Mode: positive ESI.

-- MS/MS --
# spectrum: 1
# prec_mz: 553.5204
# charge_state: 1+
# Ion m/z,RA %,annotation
81.070,35.7,C6H9+
83.085,39.6,C6H11+
95.086,28.0,C7H11+
97.063,14.9,
97.101,36.2,C7H13+
107.086,20.9,C8H11+
109.100,16.3,
111.081,15.6,C7H11O+
111.114,15.1,
121.101,26.2,
123.114,19.1,
135.117,50.7,C10H15+
139.109,15.2,
149.135,13.0,
151.149,11.2,C11H19+
213.183,12.6,
247.243,69.7,C18H31+
265.255,100.0,C18H33O+
266.262,25.0,
297.281,75.8,C19H37O2+
298.282,17.9,
311.297,36.3,C20H39O2+
Interpretation: Composition C35H69O4+; not identified further. Estimated probability 0.95. Retention 592 s.

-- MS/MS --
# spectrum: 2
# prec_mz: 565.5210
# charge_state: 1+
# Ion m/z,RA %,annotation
83.087,24.2,
95.086,14.9,C7H11+
96.088,9.9,
97.065,10.8,C6H9O+
97.102,17.4,C7H13+
109.103,18.9,C8H13+
121.101,9.4,C9H13+
135.120,10.0,
136.125,17.4,
139.112,22.7,C9H15O+
150.137,9.1,
167.141,11.1,
247.244,36.2,C18H31+
265.254,100.0,C18H33O+
266.253,20.5,
282.280,16.9,
283.271,8.8,
299.304,12.2,
310.310,23.7,
327.342,15.1,
511.489,9.1,C36H63O+ (3 H2O lost)
529.486,12.6,
Interpretation: Composition C36H69O4+; not identified further. Estimated probability 0.96. Retention 584 s.

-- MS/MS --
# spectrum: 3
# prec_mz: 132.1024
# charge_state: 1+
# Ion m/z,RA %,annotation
86.097,100.0,C5H12N+ (CH2O2 lost)
87.102,9.7,
88.010,8.8,
97.009,9.2,
98.007,7.8,
105.064,3.6,
113.140,8.2,
115.965,3.6,
118.025,7.4,
124.965,6.9,
132.102,27.5,C6H14NO2+ precursor
Interpretation: Likely formula C6H13NO2 ([M+H]+, ion C6H14NO2+). Class: Carboxylic acids and derivatives. Estimated probability 0.96. Retention 477 s.
Candidates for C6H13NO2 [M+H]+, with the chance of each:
Leucine, CC(C)CC(N)C(=O)O: 0.13
Isoleucine, CCC(C)C(N)C(=O)O: 0.06
Norleucine, CCCCC(N)C(=O)O: 0.04
not listed: 0.77

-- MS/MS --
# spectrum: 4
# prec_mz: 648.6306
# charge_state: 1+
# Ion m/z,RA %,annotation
81.071,5.0,
82.066,4.9,C5H8N+
95.085,6.4,C7H11+
105.071,3.3,
108.084,4.0,
117.092,3.4,
243.081,3.1,
253.276,4.6,
264.269,100.0,C18H34N+
265.272,9.9,
282.283,9.1,
283.283,5.9,
309.281,3.3,
337.102,18.5,
380.241,3.2,
612.598,3.7,
630.621,31.3,C42H80NO2+ (H2O lost)
631.622,14.2,
Interpretation: Composition C42H82NO3+; not identified further. Estimated probability 1.00. Retention 577 s.

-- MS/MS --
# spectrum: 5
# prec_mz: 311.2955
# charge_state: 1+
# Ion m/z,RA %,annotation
81.070,33.0,C6H9+
83.086,55.1,C6H11+
85.101,21.3,C6H13+
95.086,17.6,C7H11+
97.101,33.9,C7H13+
107.086,22.0,C8H11+
109.101,19.7,C8H13+
111.118,30.2,C8H15+
121.101,42.1,C9H13+
125.134,17.7,
135.118,47.4,C10H15+
139.110,11.7,
143.107,11.1,C8H15O2+
149.133,47.3,C11H17+
153.129,12.2,C10H17O+
163.145,10.2,
191.179,16.0,
247.243,100.0,C18H31+ (C2H8O2 lost)
248.248,22.0,
265.252,56.2,
266.255,11.1,
311.297,24.6,C20H39O2+ precursor
Interpretation: Likely formula C20H38O2 ([M+H]+, ion C20H39O2+). Estimated probability 0.95. Retention 436 s.

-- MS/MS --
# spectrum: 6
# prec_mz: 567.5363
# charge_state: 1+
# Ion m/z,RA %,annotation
83.085,23.5,C6H11+
85.101,17.3,C6H13+
95.087,18.1,C7H11+
97.102,21.0,C7H13+
109.101,16.8,C8H13+
111.120,13.7,
115.074,11.0,
121.102,14.5,C9H13+
125.096,11.4,C8H13O+
135.117,13.7,C10H15+
139.110,10.6,
153.126,15.5,
247.246,56.8,
265.254,100.0,C18H33O+
266.255,22.1,
267.270,14.9,C18H35O+
282.283,13.6,
283.263,14.1,
285.281,20.1,C18H37O2+
309.326,9.8,
311.293,10.6,
565.338,77.5,
Interpretation: Composition C36H71O4+; not identified further. Class: Fatty Acyls. Estimated probability 0.98. Retention 590 s.

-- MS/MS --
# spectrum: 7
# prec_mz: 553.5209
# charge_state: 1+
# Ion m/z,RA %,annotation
81.071,10.8,C6H9+
83.085,35.1,C6H11+
85.102,15.4,C6H13+
95.085,30.5,C7H11+
97.101,18.5,C7H13+
109.100,14.2,
111.117,13.0,C8H15+
121.104,31.5,
123.118,13.7,C9H15+
125.098,15.8,C8H13O+
135.117,32.1,C10H15+
153.127,11.2,C10H17O+
163.148,27.1,C12H19+
171.138,11.3,C10H19O2+
191.179,11.0,C14H23+
247.242,42.0,C18H31+
257.247,14.2,
265.254,100.0,C18H33O+
266.263,11.0,
297.278,81.3,
298.285,12.9,
311.296,20.7,C20H39O2+
Interpretation: Composition C35H69O4+; not identified further. Class: Fatty Acyls. Estimated probability 0.95. Retention 593 s.

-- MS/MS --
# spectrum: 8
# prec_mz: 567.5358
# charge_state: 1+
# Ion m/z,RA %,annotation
81.070,20.3,C6H9+
83.085,9.2,
85.101,11.5,C6H13+
95.086,15.3,C7H11+
97.101,11.5,C7H13+
109.101,11.3,C8H13+
111.117,8.4,C8H15+
121.102,8.9,C9H13+
125.096,11.3,C8H13O+
135.117,9.4,C10H15+
139.111,8.5,C9H15O+
149.132,9.9,
247.242,41.8,C18H31+
265.253,100.0,C18H33O+
266.256,16.6,
267.271,10.5,
268.272,8.8,
283.267,9.2,
285.281,25.8,C18H37O2+
311.295,23.3,C20H39O2+
531.516,13.4,C36H67O2+ (2 H2O lost)
565.336,60.1,
Interpretation: Composition C36H71O4+; not identified further. Estimated probability 0.98. Retention 595 s.

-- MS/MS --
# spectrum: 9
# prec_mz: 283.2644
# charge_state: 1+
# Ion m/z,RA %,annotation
79.054,35.4,C6H7+
81.070,46.7,C6H9+
83.086,100.0,C6H11+
85.101,81.1,C6H13+
93.069,36.2,
95.086,35.7,C7H11+
97.101,64.2,C7H13+
107.085,30.0,C8H11+
111.116,47.7,
121.103,41.3,
125.096,33.2,C8H13O+
135.118,41.6,C10H15+
139.113,57.7,C9H15O+
149.132,74.7,C11H17+
153.128,39.5,C10H17O+
163.150,54.2,
167.145,41.5,C11H19O+
177.166,30.4,
181.161,29.7,
191.183,37.3,
247.243,87.1,C18H31+ (2 H2O lost)
265.255,55.2,C18H33O+ (H2O lost)
Interpretation: Composition C18H35O2+; not identified further. Estimated probability 1.00. Retention 440 s.

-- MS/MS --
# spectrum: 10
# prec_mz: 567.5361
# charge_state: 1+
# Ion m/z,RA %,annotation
81.070,10.3,C6H9+
83.086,20.5,C6H11+
85.102,8.5,C6H13+
95.086,24.4,C7H11+
97.100,15.6,
109.102,13.5,C8H13+
115.077,8.8,
121.101,9.7,C9H13+
125.096,8.6,
135.118,13.4,C10H15+
139.113,10.2,C9H15O+
167.146,9.4,
247.243,40.0,C18H31+
248.249,8.7,
265.255,100.0,C18H33O+
266.258,26.0,
267.269,15.3,C18H35O+
283.265,13.2,C18H35O2+
285.282,24.2,C18H37O2+
311.291,19.4,
529.498,8.1,
565.334,54.4,
Interpretation: Composition C36H71O4+; not identified further. Estimated probability 0.98. Retention 592 s.

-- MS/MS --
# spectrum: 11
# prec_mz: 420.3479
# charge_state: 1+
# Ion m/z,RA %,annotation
79.056,12.8,
81.071,18.3,C6H9+
86.097,100.0,C5H12N+
87.100,12.3,
92.061,12.0,
95.086,15.8,C7H11+
97.069,12.3,
99.048,10.8,
119.087,11.5,C9H11+
121.102,22.8,C9H13+
131.087,10.3,
132.078,14.8,
132.102,64.6,C6H14NO2+
133.086,15.8,
135.119,28.6,
135.967,11.0,
145.103,12.8,
191.181,15.8,C14H23+
251.073,10.5,
271.241,34.1,
272.246,13.3,
418.331,63.4,
Interpretation: Composition C26H46NO3+; not identified further. Estimated probability 0.99. Retention 437 s.

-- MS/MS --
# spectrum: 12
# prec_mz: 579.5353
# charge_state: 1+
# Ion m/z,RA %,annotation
97.065,14.0,C6H9O+
97.102,19.6,C7H13+
109.100,11.5,
111.118,11.8,C8H15+
121.101,28.2,C9H13+
125.097,12.6,C8H13O+
125.134,11.0,C9H17+
139.112,13.0,C9H15O+
149.133,23.8,C11H17+
151.150,12.5,C11H19+
163.148,10.3,C12H19+
171.140,9.7,C10H19O2+
245.228,31.0,C18H29+
247.243,44.9,C18H31+
248.247,9.9,
263.240,23.8,
264.244,11.5,
265.254,87.2,C18H33O+
266.260,22.7,
297.281,100.0,C19H37O2+
298.286,19.6,
576.506,40.3,
Interpretation: Best ion formula, uncertain: C37H71O4+. Estimated probability 0.61. Retention 596 s.

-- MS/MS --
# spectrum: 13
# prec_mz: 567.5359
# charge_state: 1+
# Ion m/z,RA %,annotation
81.070,15.0,C6H9+
83.086,12.8,C6H11+
85.101,13.4,C6H13+
95.086,14.0,C7H11+
97.101,16.6,C7H13+
109.101,13.5,C8H13+
111.118,9.2,C8H15+
121.102,11.6,C9H13+
135.117,10.1,C10H15+
139.113,9.0,
149.133,8.3,C11H17+
151.151,9.3,
157.127,7.0,
167.144,7.2,C11H19O+
247.243,26.5,C18H31+
265.255,100.0,C18H33O+
266.258,21.9,
283.264,14.2,C18H35O2+
285.280,19.4,C18H37O2+
303.290,8.9,C18H39O3+
311.297,10.0,C20H39O2+
565.335,51.8,
Interpretation: Composition C36H71O4+; not identified further. Estimated probability 0.98. Retention 591 s.

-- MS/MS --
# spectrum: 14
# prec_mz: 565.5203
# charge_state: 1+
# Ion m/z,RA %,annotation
81.071,11.7,C6H9+
83.069,8.4,
83.086,18.6,C6H11+
93.072,12.2,
97.102,12.1,C7H13+
109.101,8.1,C8H13+
111.083,7.8,
111.117,19.0,C8H15+
120.086,7.5,
121.100,15.0,
129.093,10.2,
163.148,8.6,
167.147,8.5,
213.186,19.7,C13H25O2+
247.244,37.7,C18H31+
265.254,100.0,C18H33O+
266.257,41.0,
282.274,15.9,
283.265,29.1,C18H35O2+
310.311,24.7,
529.502,28.3,C36H65O2+ (2 H2O lost)
562.484,9.6,
Interpretation: Composition C36H69O4+; not identified further. Estimated probability 0.99. Retention 585 s.

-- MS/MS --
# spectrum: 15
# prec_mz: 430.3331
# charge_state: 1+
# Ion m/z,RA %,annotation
95.085,4.2,C7H11+
107.086,6.8,C8H11+
109.099,3.1,
120.082,100.0,C8H10N+
121.085,7.8,
122.068,3.3,
133.933,6.0,
166.087,90.8,C9H12NO2+
167.093,11.9,
325.263,3.3,
410.344,3.1,
Interpretation: Likely formula C27H43NO3 ([M+H]+, ion C27H44NO3+). Estimated probability 0.95. Retention 434 s.

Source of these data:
Sample origin: Homo sapiens
Instrument: maXis
Study design: Fecal metabolomics of infants sampled at two time points, with some infants classed by rotavirus vaccine response. The design allows comparison of time points and of responders versus non-responders.
Recent antibiotic use: <1 week
Extract: ethanol extraction
Material: stool
Clinical group: rotavirus vaccine non-responder
Data set: CMI - UVA Fecal Metabolomics 10.11.2018
Accession: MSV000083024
